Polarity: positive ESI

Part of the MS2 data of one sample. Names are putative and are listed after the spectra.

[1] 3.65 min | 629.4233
Dominant (above 30% of base peak): m/z 86.097 [C5H12N+] 157.134 [C8H17N2O+] 185.129 [C9H17N2O2+]
Intermediate (5-30%): m/z 70.065 [C4H8N+] 72.081 [C4H10N+] 120.081 [C8H10N+] 129.102 [C6H13N2O+] 187.144 [C9H19N2O2+] 197.129 [C10H17N2O2+] 215.140 [C10H19N2O3+] 298.211 310.214 [C16H28N3O3+] 381.249 399.263
Minor (below 5%): m/z 110.071 [C5H8N3+] 377.012
[2] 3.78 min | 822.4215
Dominant (above 30% of base peak): m/z 86.096 [C5H12N+] 120.081 [C8H10N+] 201.123 [C9H17N2O3+] 229.119 [C10H17N2O4+] 344.145
Intermediate (5-30%): m/z 70.065 [C4H8N+] 72.081 [C4H10N+] 81.064 81.069 [C6H9+] 101.071 [C4H9N2O+] 129.103 [C6H13N2O+] 233.165 [C14H21N2O+] 261.159 376.189 399.789 425.789 466.425 532.320 571.519 579.693 700.520
[3] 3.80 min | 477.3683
Dominant (above 30% of base peak): m/z 72.081 [C4H10N+] 477.369 [C28H49N2O4+ precursor]
Intermediate (5-30%): m/z 86.097 [C5H12N+] 459.359 [C28H47N2O3+ (H2O lost)] 460.343 [C28H46NO4+ (NH3 lost)]
Minor (below 5%): m/z 70.066 [C4H8N+] 205.259 288.296 420.256 442.328
[4] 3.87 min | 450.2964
Dominant (above 30% of base peak): m/z 110.071 [C5H8N3+] 450.297 [C24H40N3O5+ precursor]
Intermediate (5-30%): m/z 140.068 156.077 [C6H10N3O2+] 404.290 [C23H38N3O3+ (CH2O2 lost)]
Minor (below 5%): m/z 67.055 [C5H7+] 81.070 [C6H9+] 86.096 [C5H12N+] 87.044 [C4H7O2+] 89.059 95.060 [C5H7N2+] 112.087 [C5H10N3+] 121.101 [C9H13+] 136.062 246.119 274.087 323.141 378.153 405.294 406.306 [C23H40N3O3+ (CO2 lost)]
[5] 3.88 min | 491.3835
Dominant (above 30% of base peak): m/z 86.097 [C5H12N+] 491.387 [C29H51N2O4+ precursor]
Intermediate (5-30%): m/z 66.047 70.066 [C4H8N+] 84.081 [C5H10N+] 93.070 [C7H9+] 103.123 [C5H15N2+] 110.071 120.081 [C8H10N+] 140.070 [C7H10NO2+] 156.077 204.150 282.819 377.225 473.376 [C29H49N2O3+ (H2O lost)]
Minor (below 5%): m/z 60.905
[6] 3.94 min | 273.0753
Dominant (above 30% of base peak): m/z 123.044 [C7H7O2+] 179.034 [C9H7O4+ (C6H6O lost)] 273.075 [C15H13O5+ precursor]
Intermediate (5-30%): m/z 84.960 95.049 [C6H7O+] 107.049 [C7H7O+] 151.039 [C8H7O3+] 153.018 [C7H5O4+] 223.117 227.072 232.123 232.929 241.128 250.939 255.065 [C15H11O4+ (H2O lost)]
Minor (below 5%): m/z 121.102 176.938
[7] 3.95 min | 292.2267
Dominant (above 30% of base peak): m/z 292.227 [C18H30NO2+ precursor]
Intermediate (5-30%): m/z 55.055 [C4H7+] 75.895 81.070 [C6H9+] 95.086 [C7H11+] 109.102 [C8H13+] 129.070 [C10H9+] 168.102 [C9H14NO2+] 274.217 [C18H28NO+ (H2O lost)] 275.199 277.161
Minor (below 5%): m/z 56.054
[8] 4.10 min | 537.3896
Dominant (above 30% of base peak): m/z 84.081 [C5H10N+] 537.388 [C30H53N2O6+ precursor]
Intermediate (5-30%): m/z 129.102 [C6H13N2O+] 130.086 [C6H12NO2+] 147.113 [C6H15N2O2+] 148.004 227.143 [C16H19O+] 319.243 337.251 420.327 [C29H42NO+] 483.360 [C30H47N2O3+ (3 H2O lost)]
Minor (below 5%): m/z 86.097 [C5H12N+] 229.155 [C11H21N2O3+] 341.995 484.347
[9] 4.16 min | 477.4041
Dominant (above 30% of base peak): m/z 86.096 [C5H12N+] 104.107 [C5H14NO+] 477.406 [C29H53N2O3+ precursor]
Intermediate (5-30%): m/z 131.042 156.078 184.073 441.380 459.400
Minor (below 5%): m/z 58.064
[10] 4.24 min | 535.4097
Dominant (above 30% of base peak): m/z 145.134 [C7H17N2O+] 499.389 [C31H51N2O3+ (2 H2O lost)]
Intermediate (5-30%): m/z 86.097 [C5H12N+] 128.107 [C7H14NO+] 337.254 481.380 [C31H49N2O2+ (3 H2O lost)] 517.399 [C31H53N2O4+ (H2O lost)] 535.411 [C31H55N2O5+ precursor]
Minor (below 5%): m/z 84.081 [C5H10N+] 175.112 [C12H15O+] 370.925 502.159
[11] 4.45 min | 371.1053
Dominant (above 30% of base peak): m/z 228.048 [C13H10NOS+]
Intermediate (5-30%): m/z 70.065 [C4H8N+] 116.071 [C5H10NO2+] 229.051 274.053 [C14H12NO3S+ (C5H7NO lost)] 353.248 371.106 [C19H19N2O4S+ precursor]
[12] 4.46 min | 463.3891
Dominant (above 30% of base peak): m/z 72.081 [C4H10N+] 445.379 [C28H49N2O2+ (H2O lost)] 463.390 [C28H51N2O3+ precursor]
Intermediate (5-30%): m/z 410.343 [C28H44NO+ (2 H2O + NH3 lost)] 427.369 [C28H47N2O+ (2 H2O lost)] 428.355 446.368
Minor (below 5%): m/z 67.055 [C5H7+] 85.065 [C5H9O+] 89.107 [C4H13N2+] 95.086 [C7H11+]
[13] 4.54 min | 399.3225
Dominant (above 30% of base peak): m/z 70.065 [C4H8N+] 363.302 [C22H39N2O2+ (2 H2O lost)] 381.313 [C22H41N2O3+ (H2O lost)]
Intermediate (5-30%): m/z 58.066 [C3H8N+] 67.055 [C5H7+] 69.070 [C5H9+] 71.086 [C5H11+] 81.070 [C6H9+] 86.060 [C4H8NO+] 87.091 [C4H11N2+] 88.076 [C4H10NO+] 95.086 [C7H11+] 109.101 [C8H13+] 121.102 [C9H13+] 129.054 [C6H9O3+] 133.101 [C10H13+] 135.117 [C10H15+] 161.133 [C12H17+] 316.262 [C21H34NO+ (CH9NO3 lost)] 327.231 334.275 [C21H36NO2+ (CH7NO2 lost)] 364.303
[14] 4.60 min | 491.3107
Dominant (above 30% of base peak): m/z 84.081 [C5H10N+] 130.086 [C6H12NO2+] 255.170 [C13H23N2O3+] 473.301 [C27H41N2O5+ (H2O lost)]
Intermediate (5-30%): m/z 69.070 [C5H9+] 82.065 [C5H8N+] 100.112 [C6H14N+] 128.071 [C6H10NO2+] 128.107 [C7H14NO+] 166.159 [C11H20N+] 183.186 [C11H23N2+] 192.138 [C12H18NO+] 327.195 [C21H27O3+] 404.231 405.239 [C22H33N2O5+ (C5H10O lost)] 410.269 [C26H36NO3+ (CH7NO3 lost)] 455.291 [C27H39N2O4+ (2 H2O lost)] 463.238 474.305 481.247 491.309 [C27H43N2O6+ precursor]
[15] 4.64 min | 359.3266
Dominant (above 30% of base peak): m/z 72.081 [C4H10N+] 324.289 [C20H38NO2+ (H2O + NH3 lost)] 341.316 [C20H41N2O2+ (H2O lost)] 359.328 [C20H43N2O3+ precursor]
Intermediate (5-30%): m/z 81.070 [C6H9+] 95.086 [C7H11+] 109.101 [C8H13+] 325.293 342.319
Minor (below 5%): m/z 123.117 [C9H15+] 324.252
[16] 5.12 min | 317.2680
Dominant (above 30% of base peak): m/z 69.070 [C5H9+] 81.070 [C6H9+] 83.086 [C6H11+] 95.085 [C7H11+] 97.101 [C7H13+] 109.101 [C8H13+] 111.117 [C8H15+] 121.101 [C9H13+] 180.102 245.226 [C18H29+ (H8O4 lost)] 263.237 [C18H31O+ (3 H2O lost)]
Intermediate (5-30%): m/z 55.055 [C4H7+] 57.070 [C4H9+] 67.055 [C5H7+] 107.086 [C8H11+] 133.101 [C10H13+] 135.117 [C10H15+] 147.117 [C11H15+] 149.133 [C11H17+] 161.132 [C12H17+] 163.149 281.247 [C18H33O2+ (2 H2O lost)]
[17] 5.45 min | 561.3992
Dominant (above 30% of base peak): m/z 147.117 [C11H15+] 229.144 [C12H21O4+] 279.231 [C18H31O2+]
Intermediate (5-30%): m/z 67.054 [C5H7+] 81.070 [C6H9+] 95.086 [C7H11+] 109.101 [C8H13+] 123.117 [C9H15+] 165.128 [C11H17O+] 175.112 [C12H15O+] 193.122 [C12H17O2+] 230.147 243.211 [C18H27+] 261.222 [C18H29O+] 272.700 351.949
Minor (below 5%): m/z 211.798 235.049 297.242 [C18H33O3+]
[18] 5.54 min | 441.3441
Dominant (above 30% of base peak): m/z 149.097 [C10H13O+] 441.346 [C26H46N2NaO2+ precursor]
Intermediate (5-30%): m/z 85.028 [C4H5O2+] 90.977 95.085 [C7H11+] 109.101 [C8H13+] 158.964
Minor (below 5%): m/z 81.070 [C6H9+] 93.070 [C7H9+] 96.877 107.085 [C8H11+] 111.081 [C7H11O+] 121.101 [C9H13+] 135.117 [C10H15+] 149.106 [C9H13N2+] 189.128 [C13H17O+] 205.223 374.131 432.397
[19] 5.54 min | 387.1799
Dominant (above 30% of base peak): m/z 105.070 [C8H9+]
Intermediate (5-30%): m/z 62.061 228.049
Minor (below 5%): m/z 119.049 [C8H7O+] 121.065 [C8H9O+]
[20] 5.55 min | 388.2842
Dominant (above 30% of base peak): m/z 62.060 [C2H8NO+] 105.070 [C8H9+]
Intermediate (5-30%): m/z 62.058 81.070 [C6H9+] 91.055 [C7H7+] 95.086 [C7H11+] 106.073 107.086 [C8H11+] 119.049 [C8H7O+] 119.086 [C9H11+] 121.065 [C8H9O+] 131.086 [C10H11+] 132.066 [C5H10NO3+] 145.102 [C11H13+] 147.117 [C11H15+] 185.133 [C14H17+] 237.005 325.253 [C23H33O+ (CH5NO2 lost)]
[21] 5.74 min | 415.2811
Dominant (above 30% of base peak): m/z 415.282 [C24H40NaO4+ precursor]
Intermediate (5-30%): m/z 119.086 [C9H11+] 357.280 [C24H37O2+ (H3NaO2 lost)]
Minor (below 5%): m/z 81.070 87.918 95.086 105.069 [C8H9+] 107.085 [C8H11+] 109.101 113.112 120.089 135.080 [C9H11O+] 135.117 [C10H15+] 147.117 [C11H15+] 149.131 161.132 [C12H17+] 355.265 356.266 368.690
[22] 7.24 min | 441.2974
Dominant (above 30% of base peak): m/z 441.298 [C28H41O4+ precursor]
Intermediate (5-30%): m/z 90.977 95.086 [C7H11+] 107.085 [C8H11+] 109.101 [C8H13+] 121.101 [C9H13+] 133.101 [C10H13+] 161.133 [C12H17+] 203.179 [C15H23+]
Minor (below 5%): m/z 81.070 [C6H9+] 93.070 [C7H9+] 111.080 [C7H11O+] 119.086 [C9H11+] 123.117 [C9H15+] 135.117 [C10H15+] 147.117 [C11H15+] 149.132 [C11H17+] 163.148 [C12H19+] 177.164 [C13H21+] 189.164 [C14H21+] 201.164 [C15H21+] 229.195 [C17H25+]
[23] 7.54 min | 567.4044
Dominant (above 30% of base peak): m/z 90.977 95.086 [C7H11+] 107.085 [C8H11+] 109.101 [C8H13+] 119.086 [C9H11+] 127.039 [C6H7O3+] 133.102 [C10H13+] 145.050 [C6H9O4+] 147.117 [C11H15+] 149.133 [C11H17+] 177.164 [C13H21+] 189.164 [C14H21+] 201.164 [C15H21+] 203.179 [C15H23+] 226.952 423.363 [C30H47O+]
Intermediate (5-30%): m/z 101.024 [C4H5O3+] 121.101 [C9H13+] 135.117 [C10H15+] 158.964 175.149 [C13H19+] 215.179 [C16H23+]

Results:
1 (629.4233): Ion C30H57N6O8+, likely [M+H]+ of C30H56N6O8; structure open.
2 (822.4215): Ion C38H60N7O13+, likely [M+H]+ of C38H59N7O13; structure open. Confidence 0.92.
3 (477.3683): Ion C28H49N2O4+, likely [M+H]+ of C28H48N2O4; structure open. Confidence 0.93.
Ranked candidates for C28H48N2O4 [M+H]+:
  CC(CCC(=O)NCCCCN)C1CCC2C3C(=O)C(O)C4CC(O)CCC4(C)C3CCC12C (in silico), p=0.15
  CC(CCC(=O)NCCCCN)C1CCC2C3C(O)CC4CC(=O)CCC4(C)C3CC(O)C12C (in silico), p=0.05
  none of these, p=0.80
4 (450.2964): Ion C24H40N3O5+, likely [M+H]+ of C24H39N3O5; structure open. Confidence 0.74.
5 (491.3835): Ion C29H51N2O4+, likely [M+H]+ of C29H50N2O4; structure open. Likely class: Steroids and steroid derivatives. Confidence 0.72.
Ranked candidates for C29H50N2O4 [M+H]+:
  CC(CCC(=O)NCCCCCN)C1CCC2C3C(O)CC4CC(O)CCC4(C)C3CC(=O)C12C (in silico), p=0.11
  CC(CCC(=O)NCCCCCN)C1CCC2C3C(=O)C(O)C4CC(O)CCC4(C)C3CCC12C (in silico), p=0.04
  none of these, p=0.85
6 (273.0753): Ion C15H13O5+, likely [M+H]+ of C15H12O5; structure open. Likely class: Isoflavonoids.
Ranked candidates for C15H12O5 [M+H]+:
  BIDD:ER0071, O=C1c2c(O)cc(O)cc2OCC1c1ccc(O)cc1, p=0.52
  6-Hydroxydihydrodaidzein, O=C1c2cc(O)c(O)cc2OCC1c1ccc(O)cc1, p=0.18
  8-Hydroxydihydrodaidzein, O=C1c2ccc(O)c(O)c2OCC1c1ccc(O)cc1, p=0.05
  7,8-dihydroxy-3-(4-hydroxyphenyl)-3,4-dihydrochromen-2-one, O=C1Oc2c(ccc(O)c2O)CC1c1ccc(O)cc1, p=0.04
  none of these, p=0.21
7 (292.2267): The ion is C18H30NO2+.
Ranked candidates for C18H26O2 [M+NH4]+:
  Nandrolone, CC12CCC3C4CCC(=O)C=C4CCC3C1CCC2O, p=0.30
  CC12CCC3C4CCC(=O)C=C4CCC3C1CCCO2, p=0.04
  none of these, p=0.66
8 (537.3896): Level 3: C30H52N2O6 | [M+H]+ | Lys-CA or isomer | CC(CCC(=O)NC(CCCCN)C(=O)O)C1CCC2C3C(O)CC4CC(O)CCC4(C)C3CC(O)C12C Could also be Lys-bMCA (CC(CCC(=O)NC(CCCCN)C(=O)O)C1CCC2C3C(O)C(O)C4CC(O)CCC4(C)C3CCC12C).
9 (477.4041): The ion is C29H53N2O3+.
10 (535.4097): Ion C31H55N2O5+, likely [M+H]+ of C31H54N2O5; structure open.
Ranked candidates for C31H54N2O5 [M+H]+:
  CC(=O)NCCCCCNC(=O)CCC(C)C1CCC2C3C(O)C(O)C4CC(O)CCC4(C)C3CCC12C (in silico), p=0.20
  none of these, p=0.80
11 (371.1053): The ion is C19H19N2O4S+.
12 (463.3891): Ion C28H51N2O3+, likely [M+H]+ of C28H50N2O3; structure open.
13 (399.3225): Ion C22H43N2O4+, likely [M+H]+ of C22H42N2O4; structure open.
14 (491.3107): Tentative composition C27H43N2O6+. Confidence 0.77.
15 (359.3266): Ion C20H43N2O3+, likely [M+H]+ of C20H42N2O3; structure open. Confidence 0.99.
Ranked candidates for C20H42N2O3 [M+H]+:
  NCCCCNC(=O)CCCCCCCCC(O)CCCCCCO (in silico), p=0.09
  NCCCCNC(=O)CCCCCCCC(O)CCCCCCCO (in silico), p=0.07
  none of these, p=0.84
16 (317.2680): Ion C18H37O4+, likely [M+H]+ of C18H36O4; structure open. Confidence 0.97.
17 (561.3992): Ion C30H57O9+, likely [M+H]+ of C30H56O9; structure open.
18 (441.3441): The ion is C26H46N2NaO2+. This ion alone may not settle the call.
19 (387.1799): Ion C22H27O6+, likely [M+H]+ of C22H26O6; structure open. Confidence 0.90.
Ranked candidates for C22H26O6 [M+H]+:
  Cc1ccc(C2OC3COC(c4ccc(C)cc4)OC3C(C(O)CO)O2)cc1, p=0.51
  Cc1ccc(C2OCC(C3OC(c4ccc(C)cc4)OC3C(O)CO)O2)cc1, p=0.05
  Cc1ccc(C2OCC(C(O)C(O)C3COC(c4ccc(C)cc4)O3)O2)cc1, p=0.04
  none of these, p=0.40
20 (388.2842): The ion is C24H38NO3+. Confidence 0.99.
21 (415.2811): Formula C24H40O4, ion [M+Na]+. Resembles Deoxycholic acid (CC(CCC(=O)O)C1CCC2C3CCC4CC(O)CCC4(C)C3CC(O)C12C) but not peak for peak; possibly an isomer. The spectrum does not separate it from ChenoDeoxyCholic acid (CC(CCC(=O)O)C1CCC2C3C(O)CC4CC(O)CCC4(C)C3CCC12C).
22 (441.2974): The ion is C28H41O4+. Likely class: Prenol lipids.
23 (567.4044): The ion is C36H55O5+. Likely class: Prenol lipids.
